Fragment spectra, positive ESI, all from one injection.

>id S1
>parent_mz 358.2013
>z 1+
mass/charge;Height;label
358.2010;36;precursor
327.1600;8;
312.1354;2;
206.1176;100;C12H16NO2+
191.0940;4;
189.0908;19;C12H13O2+
174.0674;6;
165.0909;5;C10H13O2+
158.0725;5;
151.0753;25;C9H11O2+
150.0688;2;
ID: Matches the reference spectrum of Laudanosine. Formula C21H27NO4, ion [M+H]+, structure COc1ccc(CC2c3cc(OC)c(OC)cc3CCN2C)cc1OC. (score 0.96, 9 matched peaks). Eluted at 3.1 min.

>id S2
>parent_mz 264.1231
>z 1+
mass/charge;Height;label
264.1228;47;precursor
218.1176;100;C13H16NO2+
196.0928;3;
160.1122;16;C11H14N+
143.0857;34;C11H11+
131.0859;4;C10H11+
128.0617;6;
88.0392;13;C3H6NO2+
ID: Ion C14H18NO4+, likely [M+H]+ of C14H17NO4; structure open. Eluted at 3.1 min.

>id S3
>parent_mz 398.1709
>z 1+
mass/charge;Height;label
398.1705;24;precursor
330.1335;100;C18H20NO5+
273.0757;32;C15H13O5+
272.0919;13;C15H14NO4+
245.0811;10;C14H13O4+
231.0652;72;C13H11O4+
ID: Ion C21H24N3O5+, likely [M+H]+ of C21H23N3O5; structure open. Eluted at 3.1 min.

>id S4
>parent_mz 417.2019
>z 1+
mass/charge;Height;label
417.2019;100;precursor
331.1344;3;
330.1334;98;C18H20NO5+
273.0755;46;C15H13O5+
273.0450;2;
272.0919;12;C15H14NO4+
245.0806;11;C14H13O4+
231.0652;86;C13H11O4+
128.1071;4;C7H14NO+
ID: Ion C22H29N2O6+, likely [M+H]+ of C22H28N2O6; structure open. Eluted at 3.2 min.

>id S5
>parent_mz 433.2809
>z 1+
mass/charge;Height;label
336.2086;16;
320.1967;27;C17H26N3O3+
296.1966;8;C15H26N3O3+
268.2012;3;C14H26N3O2+
225.1397;5;
211.1447;8;
209.1284;13;C11H17N2O2+
183.1493;8;
183.1128;15;C9H15N2O2+
155.1177;5;C8H15N2O+
138.0913;5;C8H12NO+
121.0648;53;C8H9O+
112.0757;100;C6H10NO+
93.0699;2;
91.0541;3;
86.0965;12;
84.0809;7;
72.0809;3;
70.0655;47;
ID: C23H36N4O4, [M+H]+: COc1ccccc1CNC(=O)C(C)NC(=O)C1CCN(C(=O)C(N)CC(C)C)CC1 or an isomer (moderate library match). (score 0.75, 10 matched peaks). Eluted at 3.2 min.

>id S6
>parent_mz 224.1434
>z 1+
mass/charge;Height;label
224.1435;100;precursor
222.1276;9;
209.1194;3;C15H15N+•
208.1125;1;C15H14N+
200.9730;2;
196.1118;3;C14H14N+
195.1044;3;C14H13N+•
194.0957;2;C14H12N+
183.1042;3;C13H13N+•
182.0962;9;C13H12N+
181.0887;1;
180.0803;5;C13H10N+
177.9564;2;
169.0887;1;
168.0805;4;C12H10N+
167.0721;1;
165.0549;1;
158.0967;2;C11H12N+
156.0807;7;C11H10N+
155.9745;2;
144.0808;15;C10H10N+
143.0729;1;
130.0651;20;C9H8N+
107.0855;2;C8H11+
93.0699;5;C7H9+
91.0542;1;C7H7+
81.0700;3;C6H9+
79.0543;4;C6H7+
ID: Ion C16H18N+, likely [M+H]+ of C16H17N; structure open. Eluted at 3.3 min.

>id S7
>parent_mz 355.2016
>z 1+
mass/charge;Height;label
355.2015;100;precursor
337.1909;65;C21H25N2O2+
310.1803;1;
308.1644;11;C20H22NO2+
307.1451;2;
295.1802;5;C19H23N2O+
294.1487;21;C19H20NO2+
292.1332;1;C19H18NO2+
282.1490;2;C18H20NO2+
280.1333;20;C18H18NO2+
279.1266;2;
277.1698;2;C19H21N2+
268.1332;6;C17H18NO2+
267.1255;2;
266.1180;2;C17H16NO2+
265.1098;2;
253.1701;1;C17H21N2+
250.1590;2;C18H20N+
234.1272;2;C17H16N+
222.1277;2;C16H16N+
212.1279;7;C11H18NO3+
194.1174;2;C11H16NO2+
152.1068;4;C9H14NO+
144.0807;16;C10H10N+
124.1120;2;C8H14N+
70.0654;2;C4H8N+
ID: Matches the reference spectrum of Vincamine. Formula C21H26N2O3, ion [M+H]+, structure CCC12CCCN3CCc4c(n(c5ccccc45)C(O)(C(=O)OC)C1)C32. Eluted at 3.3 min.

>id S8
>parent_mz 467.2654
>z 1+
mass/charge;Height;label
467.2658;31;precursor
330.1812;7;C18H24N3O3+
320.1964;18;C17H26N3O3+
286.3133;3;
183.1128;8;C9H15N2O2+
121.0648;100;C8H9O+ methoxybenzyl
120.0808;27;C8H10N+ phenylalanine immonium
114.8928;3;
112.0757;31;C6H10NO+
92.8983;3;
91.0544;3;
84.0809;8;
ID: C26H34N4O4, [M+H]+, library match (level 2). SMILES COc1ccc(CNC(=O)C(C)NC(=O)C2CCN(C(=O)C(N)Cc3ccccc3)CC2)cc1. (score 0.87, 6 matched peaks). Eluted at 3.4 min.

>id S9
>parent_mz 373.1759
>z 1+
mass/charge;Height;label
373.1744;16;precursor
355.1664;2;
231.0653;100;C13H11O4+
203.0700;20;C12H11O3+
189.0545;91;C11H9O3+
126.0913;15;C7H12NO+
ID: Level 3: C20H24N2O5 | [M+H]+ | 3-(7-hydroxy-4-methyl-2-oxo-2H-chromen-3-yl)-N-(3-(2-oxopyrrolidin-1-yl)propyl)propanamide or isomer | Cc1c(CCC(=O)NCCCN2CCCC2=O)c(=O)oc2cc(O)ccc12. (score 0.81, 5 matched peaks). Eluted at 3.4 min.

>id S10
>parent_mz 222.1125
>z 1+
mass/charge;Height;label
222.1125;100;precursor
204.1020;3;
194.1175;2;
165.0910;73;C10H13O2+
163.0753;2;
150.0675;22;C9H10O2+•
135.0802;2;
135.0439;2;
134.0725;2;
133.0647;5;C9H9O+
105.0699;5;C8H9+
103.0540;2;
ID: Composition C12H16NO3+; not identified further. Class: Isoquinolines and derivatives. Eluted at 3.4 min.

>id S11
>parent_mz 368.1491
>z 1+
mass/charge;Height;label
368.1492;100;precursor
336.1225;12;C20H18NO4+
324.1226;3;C19H18NO4+
290.8695;2;
256.8080;2;
206.1177;13;C12H16NO2+
190.0858;7;C11H12NO2+
177.0343;2;
120.0358;1;
84.0153;1;
ID: Tentative composition C21H22NO5+. Eluted at 3.4 min.

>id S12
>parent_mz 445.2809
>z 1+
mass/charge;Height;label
445.2807;100;precursor
372.9124;4;
348.2280;16;C19H30N3O3+
308.1975;8;C16H26N3O3+
280.2026;8;C15H26N3O2+
237.1595;13;C13H21N2O2+
211.1436;19;C11H19N2O2+
187.9281;3;
183.1490;16;C10H19N2O+
140.1356;3;
138.0911;9;C8H12NO+
131.0313;3;
121.0648;56;C8H9O+
112.0758;47;C6H10NO+
70.0654;52;
ID: [M+H]+ of C24H36N4O4; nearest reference COc1ccccc1CNC(=O)C(NC(=O)C1CCN(C(=O)C2CCCN2)CC1)C(C)C, or a close isomer. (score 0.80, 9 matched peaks). Eluted at 3.5 min.

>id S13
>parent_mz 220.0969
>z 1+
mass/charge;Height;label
220.0969;100;precursor
202.0858;2;C12H12NO2+
192.1020;1;
191.0698;1;
177.0910;27;C11H13O2+
174.9845;1;
149.0598;12;C9H9O2+
137.0598;1;
136.0518;2;
135.0440;2;C8H7O2+
131.0853;1;
131.0494;1;
121.0647;1;
119.0493;3;C8H7O+
107.0492;1;
91.0541;3;C7H7+
90.9767;1;
ID: Composition C12H14NO3+; not identified further. Eluted at 3.5 min.

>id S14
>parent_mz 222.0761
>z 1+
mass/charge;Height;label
222.0759;100;precursor
179.0579;14;C9H9NO3+•
178.1229;8;
176.0703;13;C10H10NO2+
163.0750;10;C10H11O2+
163.0394;6;C9H7O3+
150.0550;4;C8H8NO2+
148.0758;6;C9H10NO+
135.0440;11;C8H7O2+
119.0490;19;C8H7O+
91.0543;14;C7H7+
90.8620;4;
ID: Composition C11H12NO4+; not identified further. Eluted at 3.6 min.

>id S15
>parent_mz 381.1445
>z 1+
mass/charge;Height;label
381.1441;24;precursor
363.1349;10;C21H19N2O4+
273.0756;56;C15H13O5+
245.0808;17;C14H13O4+
231.0652;100;C13H11O4+
213.0540;3;
191.0701;3;
132.0675;3;
110.0602;2;
109.0761;4;
ID: Ion C21H21N2O5+, likely [M+H]+ of C21H20N2O5; structure open. Eluted at 3.6 min.

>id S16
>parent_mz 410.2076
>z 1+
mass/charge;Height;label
410.2074;8;precursor
273.1235;55;C15H17N2O3+
265.0664;5;
245.1293;16;C14H17N2O2+
191.1176;12;C11H15N2O+
121.0649;100;C8H9O+
ID: COc1ccccc1CNC(=O)CCC(=O)N1CC2CC(C1)c1cccc(=O)n1C2 or a close isomer (C23H27N3O4, [M+H]+). Eluted at 3.7 min.
Possible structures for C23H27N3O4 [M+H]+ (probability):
COc1ccccc1CNC(=O)CCC(=O)N1CC2CC(C1)c1cccc(=O)n1C2: 34%
not listed: 66%

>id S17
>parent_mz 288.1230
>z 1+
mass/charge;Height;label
276.8878;3;
237.9097;5;
231.0653;84;C13H11O4+
220.9335;4;
203.0701;20;C12H11O3+
189.0546;100;C11H9O3+
90.9766;22;
86.9617;3;
ID: Composition C16H18NO4+; not identified further. Eluted at 3.7 min.

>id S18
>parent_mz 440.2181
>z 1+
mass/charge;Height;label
440.2184;10;precursor
423.1885;5;
273.1234;100;C15H17N2O3+
250.1075;3;C13H16NO4+
245.1284;40;C14H17N2O2+
191.1175;17;C11H15N2O+
160.0755;4;C10H10NO+
151.0755;88;C9H11O2+
148.0757;3;C9H10NO+
136.0521;13;C8H8O2+•
ID: C24H29N3O5, [M+H]+, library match (level 2). SMILES c1(OC)c(CNC(=O)CCC(=O)N2CC3CC(C2)c2cccc(=O)n2C3)cccc1OC The isomer COc1ccc(CNC(=O)CCC(=O)N2CC3CC(C2)c2cccc(=O)n2C3)cc1OC fits about as well. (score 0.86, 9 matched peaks). Eluted at 3.8 min.

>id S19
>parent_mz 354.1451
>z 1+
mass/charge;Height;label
354.1450;39;precursor
336.1345;100;C19H18N3O3+
264.9732;4;
252.2559;4;
235.1073;28;C12H15N2O3+
217.0975;45;C12H13N2O2+
191.1182;9;C11H15N2O+
189.1018;18;C11H13N2O+
174.0917;11;C11H12NO+
172.0754;4;C11H10NO+
165.0538;7;
160.0758;27;C10H10NO+
146.0601;13;C9H8NO+
146.0235;38;
132.0447;5;C8H6NO+
120.0444;53;C7H6NO+
70.9541;3;
ID: Level 3: C19H19N3O4 | [M+H]+ | 2-{[(1S,9S)-6-oxo-7,11-diazatricyclo[7.3.1.0,2,7]trideca-2,4-diene-11-carbonyl]amino}benzoic acid or isomer | c1cc2n(c(=O)c1)CC1CC2CN(C(=O)Nc2ccccc2C(=O)O)C1 The isomer O=C(O)c1cccc(NC(=O)N2CC3CC(C2)c2cccc(=O)n2C3)c1 fits about as well. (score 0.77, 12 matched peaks). Eluted at 3.8 min.

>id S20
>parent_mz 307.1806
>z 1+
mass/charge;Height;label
307.1809;100;precursor
279.1876;5;
262.1588;6;C19H20N+
247.1154;7;
233.1001;6;
187.0943;6;
186.0913;12;C12H12NO+
184.1119;8;C13H14N+
172.1116;15;C12H14N+
171.1045;11;C12H13N+•
170.0968;27;C12H12N+
158.0966;24;C11H12N+
144.0802;10;C10H10N+
136.0757;6;C8H10NO+
122.0963;5;C8H12N+
109.0648;18;C7H9O+
108.0807;30;C7H10N+
92.0578;5;
91.0544;5;C7H7+
ID: Composition C20H23N2O+; not identified further. Eluted at 3.8 min.

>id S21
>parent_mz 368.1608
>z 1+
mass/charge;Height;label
368.1604;100;precursor
337.1371;2;
336.1344;98;C19H18N3O3+
235.1077;11;C12H15N2O3+
217.0973;59;C12H13N2O2+
191.1175;3;C11H15N2O+
189.1023;27;C11H13N2O+
174.0918;9;C11H12NO+
172.0756;5;C11H10NO+
160.0758;29;C10H10NO+
158.0602;6;C10H8NO+
148.0754;6;C9H10NO+
146.0599;11;C9H8NO+
146.0236;29;
133.0518;2;
132.0441;2;C8H6NO+
ID: C20H21N3O4, [M+H]+, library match (level 2). SMILES COC(=O)c1ccccc1NC(=O)N1CC2CC(C1)c1cccc(=O)n1C2 Alternative with the same formula: COC(=O)c1cccc(NC(=O)N2CC3CC(C2)c2cccc(=O)n2C3)c1. Eluted at 3.9 min.

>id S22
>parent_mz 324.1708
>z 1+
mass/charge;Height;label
324.1707;98;precursor
235.1077;25;
217.0973;100;C12H13N2O2+
191.1178;13;C11H15N2O+
189.1021;32;C11H13N2O+
186.0761;10;
174.0919;12;C11H12NO+
172.0756;7;C11H10NO+
168.0658;3;
160.0756;35;C10H10NO+
158.0598;8;C10H8NO+
149.0601;9;
148.0759;14;C9H10NO+
146.0600;18;C9H8NO+
138.0555;2;
134.0602;7;C8H8NO+
133.0520;3;
132.0437;3;C8H6NO+
126.0551;22;
107.0490;2;
98.0599;2;
91.0542;10;
84.0445;14;
80.0494;2;
ID: Level 3: C19H21N3O2 | [M+H]+ | Cc1cccc(NC(=O)N2CC3CC(C2)c2cccc(=O)n2C3)c1 or isomer. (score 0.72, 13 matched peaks). Eluted at 4.0 min.

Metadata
Instrument: Q Exactive
Preparation in this study: Natural products mixture analysed on a Q Exactive with a 10 cm C18 column.
Study design: A mixture of natural products from the NIH collection was analysed by LC-MS on a Q Exactive.
Sample: material: NIH natural products mixture; method: Q Exactive, C18 column 10 cm
Project: NIH NP mixture UV
Accession: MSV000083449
